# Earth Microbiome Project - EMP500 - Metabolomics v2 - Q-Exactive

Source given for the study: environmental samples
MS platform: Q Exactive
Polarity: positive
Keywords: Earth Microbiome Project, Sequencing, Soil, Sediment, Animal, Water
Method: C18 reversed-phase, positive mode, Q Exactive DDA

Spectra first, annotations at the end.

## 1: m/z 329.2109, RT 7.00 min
329.211 100 C21H29O3+ precursor
93.070 53 C7H9+
175.148 53 C13H19+
121.101 53
125.060 51 C7H9O2+
83.049 50 C5H7O+
133.101 50 C10H13+
119.085 47 C9H11+
95.086 42 C7H11+
105.070 37 C8H9+
81.070 34 C6H9+
107.085 32 C8H11+
153.055 32 C8H9O3+
139.039 30 C7H7O3+
155.070 28 C8H11O3+
67.055 23 C5H7+
111.044 21 C6H7O2+
83.013 20 C4H3O2+
79.054 19 C6H7+
147.117 18 C11H15+
109.101 18 C8H13+
97.065 16 C6H9O+
91.054 12 C7H7+
69.070 11 C5H9+
109.065 11 C7H9O+
161.133 11 C12H17+
123.080 11 C8H11O+
55.055 9 C4H7+
## 2: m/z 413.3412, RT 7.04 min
395.331 100 C28H43O+ loss of H2O
69.070 71 C5H9+
83.086 27 C6H11+
133.101 20 C10H13+
95.085 17 C7H11+
57.070 14 C4H9+
253.195 11 C19H25+
109.101 11 C8H13+
121.101 10
125.132 9 C9H17+
271.206 8 C19H27O+
81.070 7 C6H9+
251.180 6
199.148 6 C15H19+
107.086 6 C8H11+
177.128 6 C12H17O+
119.085 5 C9H11+
377.320 5 C28H41+ loss of 2 H2O
157.102 5 C12H13+
97.065 5 C6H9O+
135.117 5
147.117 5 C11H15+
91.054 5 C7H7+
211.148 5 C16H19+
159.117 4 C12H15+
161.132 4 C12H17+
91.867 4
## 3: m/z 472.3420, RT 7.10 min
85.028 100 C4H5O2+
472.342 87 C29H46NO4+ precursor
60.081 37 C3H10N+
93.070 26 C7H9+
67.055 25 C5H7+
81.070 23 C6H9+
79.054 22 C6H7+
119.085 20 C9H11+
95.086 17 C7H11+
91.054 16 C7H7+
105.070 13 C8H9+
133.101 13 C10H13+
144.102 11 C7H14NO2+
131.085 10 C10H11+
107.085 10 C8H11+
109.101 9 C8H13+
145.102 8 C11H13+
121.101 7
69.070 6 C5H9+
147.117 5 C11H15+
135.117 5
57.070 5 C4H9+
55.055 4 C4H7+
159.117 4 C12H15+
## 4: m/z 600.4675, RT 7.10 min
89.060 100 C4H9O2+
133.086 45 C6H13O3+
57.070 25 C4H9+
71.086 22 C5H11+
85.101 15 C6H13+
177.112 13 C8H17O4+
73.065 6 C4H9O+
87.044 6 C4H7O2+
117.091 5 C6H13O2+
## 5: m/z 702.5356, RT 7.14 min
89.060 100 C4H9O2+
133.086 54 C6H13O3+
71.086 32 C5H11+
57.070 30 C4H9+
85.101 21 C6H13+
177.112 16 C8H17O4+
87.044 9 C4H7O2+
117.091 6 C6H13O2+
73.065 6 C4H9O+
## 6: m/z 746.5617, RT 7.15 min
89.060 100 C4H9O2+
133.086 53 C6H13O3+
57.070 31 C4H9+
71.086 30 C5H11+
85.101 23 C6H13+
177.112 15 C8H17O4+
87.044 10 C4H7O2+
73.065 7 C4H9O+
117.091 5 C6H13O2+
131.070 4 C6H11O3+
113.132 4 C8H17+
## 7: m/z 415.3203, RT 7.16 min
415.319 100 C27H43O3+ precursor
119.086 86 C9H11+
95.085 66 C7H11+
81.070 55 C6H9+
397.308 34
175.112 34 C12H15O+
105.070 31 C8H9+
107.086 29 C8H11+
109.101 28 C8H13+
93.070 26 C7H9+
69.070 26 C5H9+
147.117 24 C11H15+
133.101 21 C10H13+
145.101 20 C11H13+
121.101 19
131.086 18 C10H11+
159.117 17 C12H15+
351.305 17
83.086 16 C6H11+
147.080 16 C10H11O+
135.117 15
161.096 14 C11H13O+
97.101 14 C7H13+
89.060 14
149.133 13
397.354 12
135.081 12 C9H11O+
143.086 12 C11H11+
## 8: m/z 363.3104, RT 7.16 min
89.060 100
57.070 33 C4H9+
133.086 30
71.086 28 C5H11+
85.101 18 C6H13+
195.123 13 C8H19O5+
107.070 6 C4H11O3+
177.112 5
151.096 4 C6H15O4+
## 9: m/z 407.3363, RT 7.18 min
89.060 100
133.086 37
57.070 29 C4H9+
71.086 28 C5H11+
85.101 18 C6H13+
73.065 6 C4H9O+
239.148 5 C10H23O6+
177.112 5
## 10: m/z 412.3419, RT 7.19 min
85.028 100 C4H5O2+
312.290 34 C19H38NO2+
412.341 33 C24H46NO4+ precursor
255.232 25 C16H31O2+
60.081 13 C3H10N+
62.060 8 C2H8NO+
102.091 7 C5H12NO+
272.258 6 C16H34NO2+
57.070 5 C4H9+
## 11: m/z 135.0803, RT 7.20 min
135.080 100 C9H11O+ precursor
117.070 16 C9H9+ loss of H2O
107.085 11 C8H11+ loss of CO
79.054 8 C6H7+ loss of C3H4O
93.070 5 C7H9+ loss of C2H2O
55.018 5 C3H3O+ loss of C6H8
91.054 4 C7H7+ loss of C2H4O
115.054 3
105.070 3 C8H9+ loss of CH2O
133.065 2
107.049 1 C7H7O+ loss of C2H4
109.065 1
95.049 1 C6H7O+ loss of C3H4
## 12: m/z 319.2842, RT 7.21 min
89.060 100
57.070 40 C4H9+
71.086 28 C5H11+
151.096 21 C6H15O4+
85.101 19 C6H13+
133.086 15
107.070 5 C4H11O3+
## 13: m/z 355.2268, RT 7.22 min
135.080 100 C9H11O+
161.096 43 C11H13O+
121.065 35 C8H9O+
355.228 26 C23H31O3+ precursor
147.117 16 C11H15+
95.086 15 C7H11+
109.101 13 C8H13+
295.205 12 C21H27O+ loss of C2H4O2
107.085 12 C8H11+
145.101 11 C11H13+
93.070 11 C7H9+
121.101 10
105.070 9 C8H9+
159.117 9 C12H15+
81.070 9 C6H9+
133.101 9 C10H13+
147.081 8 C10H11O+
119.085 8 C9H11+
171.117 8 C13H15+
323.201 8 C22H27O2+ loss of CH4O
149.096 7 C10H13O+
79.054 7 C6H7+
189.127 7 C13H17O+
57.070 7 C4H9+
71.086 6 C5H11+
187.112 6 C13H15O+
161.132 6 C12H17+
131.085 6 C10H11+
## 14: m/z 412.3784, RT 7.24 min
85.028 100 C4H5O2+
312.289 23 C19H38NO2+
412.383 17 C25H50NO3+ precursor
255.232 15 C16H31O2+
60.081 12 C3H10N+
102.091 6 C5H12NO+
62.060 5 C2H8NO+
272.258 4 C16H34NO2+
## 15: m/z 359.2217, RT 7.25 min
359.222 100 C22H31O4+ precursor
135.080 68 C9H11O+
95.049 68 C6H7O+
81.034 13 C5H5O+
341.211 13 C22H29O3+ loss of H2O
95.085 13 C7H11+
149.096 13 C10H13O+
69.034 13 C4H5O+
81.070 12 C6H9+
109.101 11 C8H13+
145.101 11 C11H13+
109.065 11 C7H9O+
313.216 11 C21H29O2+ loss of CH2O2
121.101 10
107.086 9 C8H11+
97.065 9 C6H9O+
295.206 9 C21H27O+ loss of CH2O2 + H2O
271.206 8 C19H27O+ loss of C3H4O3
121.065 8 C8H9O+
147.117 8 C11H15+
133.101 7 C10H13+
159.117 7 C12H15+
93.070 7 C7H9+
119.086 7 C9H11+
135.116 7
137.096 7 C9H13O+
131.086 7 C10H11+
205.159 6 C14H21O+
## 16: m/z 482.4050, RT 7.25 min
89.060 100
133.086 60
71.086 28 C5H11+
57.070 28 C4H9+
283.175 26 C12H27O7+
85.101 18 C6H13+
177.112 17
465.379 6 C25H53O7+ loss of NH3
## 17: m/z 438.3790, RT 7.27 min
89.060 100
133.086 68
239.149 46 C10H23O6+
71.086 35 C5H11+
57.070 33 C4H9+
85.101 22 C6H13+
177.112 12
421.352 11 C23H49O6+ loss of NH3
151.097 6 C6H15O4+
195.123 5 C8H19O5+
## 18: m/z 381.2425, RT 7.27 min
135.080 100 C9H11O+
381.242 49 C25H33O3+ precursor
245.154 21 C16H21O2+
363.231 12 C25H31O2+ loss of H2O
185.132 11 C14H17+
157.101 10 C12H13+
145.101 10 C11H13+
131.085 10 C10H11+
159.117 10 C12H15+
177.091 9 C11H13O2+
213.163 9 C16H21+
149.096 8 C10H13O+
133.101 8 C10H13+
203.143 8 C14H19O+
95.086 7 C7H11+
187.148 7 C14H19+
119.085 7 C9H11+
231.138 7 C15H19O2+
107.086 7 C8H11+
171.117 7 C13H15+
307.206 6 C22H27O+ loss of C3H6O2
199.148 5 C15H19+
93.070 5 C7H9+
335.236 5 C24H31O+ loss of CH2O2
105.070 5 C8H9+
121.101 5
81.070 5 C6H9+
121.065 5 C8H9O+
## 19: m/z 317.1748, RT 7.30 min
135.080 100 C9H11O+
299.164 92 C19H23O3+ loss of H2O
167.070 69 C9H11O3+
317.174 56 C19H25O4+ precursor
271.169 23 C18H23O2+ loss of CH2O2
95.085 23 C7H11+
189.127 19 C13H17O+
127.039 18 C6H7O3+
201.127 15 C14H17O+
81.070 15 C6H9+
83.013 11 C4H3O2+
107.085 11 C8H11+
243.139 11 C16H19O2+ loss of C3H6O2
145.065 10 C10H9O+
121.101 10
159.117 10 C12H15+
109.101 9 C8H13+
187.112 9 C13H15O+
135.117 9
131.086 9 C10H11+
281.154 9 C19H21O2+ loss of 2 H2O
163.075 9 C10H11O2+
145.101 9 C11H13+
285.301 8
215.143 8 C15H19O+
161.096 8 C11H13O+
137.096 8 C9H13O+
149.132 8
## 20: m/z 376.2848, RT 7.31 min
116.071 100 C5H10NO2+
86.060 59 C4H8NO+
119.086 30 C9H11+
159.117 25 C12H15+
185.133 25 C14H17+
70.065 20 C4H8N+
145.101 16 C11H13+
149.132 14
157.101 14 C12H13+
163.148 13 C12H19+
95.086 12 C7H11+
81.070 12 C6H9+
117.070 11 C9H9+
98.060 11 C5H8NO+
114.091 11 C6H12NO+
105.070 11 C8H9+
107.086 10 C8H11+
261.222 9 C18H29O+
135.117 8
191.143 8 C13H19O+
243.211 8 C18H27+
121.101 7
93.070 7 C7H9+
131.085 7 C10H11+
306.207 7 C18H28NO3+ loss of C5H10
249.164 7
171.117 6 C13H15+
133.101 6 C10H13+
## 21: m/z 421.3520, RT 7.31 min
89.060 100
133.086 51
71.086 33 C5H11+
57.070 29 C4H9+
85.101 21 C6H13+
239.149 16 C10H23O6+
177.112 7
151.096 4 C6H15O4+
## 22: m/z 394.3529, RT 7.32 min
89.060 100
195.123 69 C8H19O5+
133.086 53
71.086 35 C5H11+
57.070 34 C4H9+
85.101 23 C6H13+
377.326 18 C21H45O5+ loss of NH3
107.070 11 C4H11O3+
177.112 11
151.097 9 C6H15O4+
84.081 6
362.304 5

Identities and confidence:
1 (329.2109): Composition C21H29O3+; not identified further.
2 (413.3412): C28H45O2+; most likely C28H44O2 as [M+H]+. No structure assigned.
Candidates for C28H44O2 [M+H]+, with the chance of each: 1alpha-hydroxyvitamin D2, C=C1C(=CC=C2CCCC3(C)C2CCC3C(C)C=CC(C)C(C)C)CC(O)CC1O (6%) | 5,6-Epoxyergosterol, CC(C)C(C)C=CC(C)C1CCC2C3=CC4OC45CC(O)CCC5(C)C3CCC21C (5%) | other (89%)
3 (472.3420): Composition C29H46NO4+; not identified further. Likely class: Fatty Acyls.
4 (600.4675): C30H62O10, seen as [M+NH4]+. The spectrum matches Polidocanol, CCCCCCCCCCCCOCCOCCOCCOCCOCCOCCOCCOCCOCCO (MSI level 2). Branching and double-bond position are not determined by this spectrum.
5 (702.5356): C35H76NO12+; most likely C35H72O12 as [M+NH4]+. No structure assigned.
Candidates for C35H72O12 [M+NH4]+, with the chance of each: CCCCCCCCCCCCCOCCOCCOCCOCCOCCOCCOCCOCCOCCOCCOCCO (30%) | CC(C)CCCCCCCCCCOCCOCCOCCOCCOCCOCCOCCOCCOCCOCCOCCO (8%) | other (62%)
6 (746.5617): C37H80NO13+; most likely C37H76O13 as [M+NH4]+. No structure assigned. Likely class: Organooxygen compounds.
Candidates for C37H76O13 [M+NH4]+, with the chance of each: CCCCCCCCCCCCCOCCOCCOCCOCCOCCOCCOCCOCCOCCOCCOCCOCCO (30%) | CC(C)CCCCCCCCCCOCCOCCOCCOCCOCCOCCOCCOCCOCCOCCOCCOCCO (6%) | other (64%)
7 (415.3203): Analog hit: cholestan-6-oxo-3,5-diol (LMST01010126) | CC(C)CCCC(C)C1CCC2C3CC(=O)C4(O)CC(O)CCC4(C)C3CCC12C | [M+H-H2O]+ | delta +13.9793 | +O -H2. That gives C27H43O3+. Treat the relationship as a lead only.
8 (363.3104): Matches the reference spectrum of 3,6,9,12-Tetraoxatetracosan-1-ol. Formula C20H42O5, ion [M+H]+, structure C(CCCCCCC)CCCCOCCOCCOCCOCCO. Chain, branch and double-bond positions are not determined.
9 (407.3363): Neutral formula C22H46O6 ([M+H]+); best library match Laureth-5, SMILES CCCCCCCCCCCCOCCOCCOCCOCCOCCO. Chain isomers are possible.
10 (412.3419): Lipid: CAR 17:1 (C24H45NO4, [M+H]+).
11 (135.0803): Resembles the [M+H]+ spectrum of cinnamaldehyde (O=CC=Cc1ccccc1, m/z 133.0648); the precursor differs by +H2. So [M+H]+ of C9H10O. Likely change: two more hydrogens (a reduced form). The link is tentative. May be an in-source fragment of 13.
12 (319.2842): C18H38O4, seen as [M+H]+. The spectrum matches Triethylene Glycol Monododecyl Ether, CCCCCCCCCCCCOCCOCCOCCO (MSI level 2). The spectrum does not place double bonds or branches.
13 (355.2268): Composition C23H31O3+; not identified further.
14 (412.3784): Composition C25H50NO3+; not identified further.
Candidates, with the chance of each: CCCCCCCCC=CCCCCCCCCOC(=O)CC(O)C[N+](C)(C)C as [M]+ (6%) | CCCCCCC=CCCCCCCCCCCOC(CC(=O)[O-])C[N+](C)(C)C as [M+H]+ (4%) | other (90%)
15 (359.2217): Composition C22H31O4+; not identified further.
16 (482.4050): C25H56NO7+; most likely C25H52O7 as [M+NH4]+. No structure assigned.
Candidates for C25H52O7 [M+NH4]+, with the chance of each: CCCCCCCCCCCCCOCCOCCOCCOCCOCCOCCO (30%) | CC(C)CCCCCCCCCCOCCOCCOCCOCCOCCOCCO (11%) | other (59%)
17 (438.3790): C23H52NO6+; most likely C23H48O6 as [M+NH4]+. No structure assigned.
Candidates for C23H48O6 [M+NH4]+, with the chance of each: 2-[2-[2-[2-(2-tridecoxyethoxy)ethoxy]ethoxy]ethoxy]ethanol, CCCCCCCCCCCCCOCCOCCOCCOCCOCCO (30%) | other (70%)
18 (381.2425): Composition C25H33O3+; not identified further.
19 (317.1748): Composition C19H25O4+; not identified further.
20 (376.2848): C23H38NO3+; most likely C23H37NO3 as [M+H]+. No structure assigned.
21 (421.3520): C23H49O6+; most likely C23H48O6 as [M+H]+. No structure assigned. Likely class: Organooxygen compounds.
Candidates for C23H48O6 [M+H]+, with the chance of each: 2-[2-[2-[2-(2-tridecoxyethoxy)ethoxy]ethoxy]ethoxy]ethanol, CCCCCCCCCCCCCOCCOCCOCCOCCOCCO (30%) | other (70%)
22 (394.3529): C21H48NO5+; most likely C21H44O5 as [M+NH4]+. No structure assigned.
Candidates for C21H44O5 [M+NH4]+, with the chance of each: 2-[2-[2-(2-tridecoxyethoxy)ethoxy]ethoxy]ethanol, CCCCCCCCCCCCCOCCOCCOCCOCCO (30%) | 2-[2-[2-[2-(11-methyldodecoxy)ethoxy]ethoxy]ethoxy]ethanol, CC(C)CCCCCCCCCCOCCOCCOCCOCCO (5%) | other (65%)
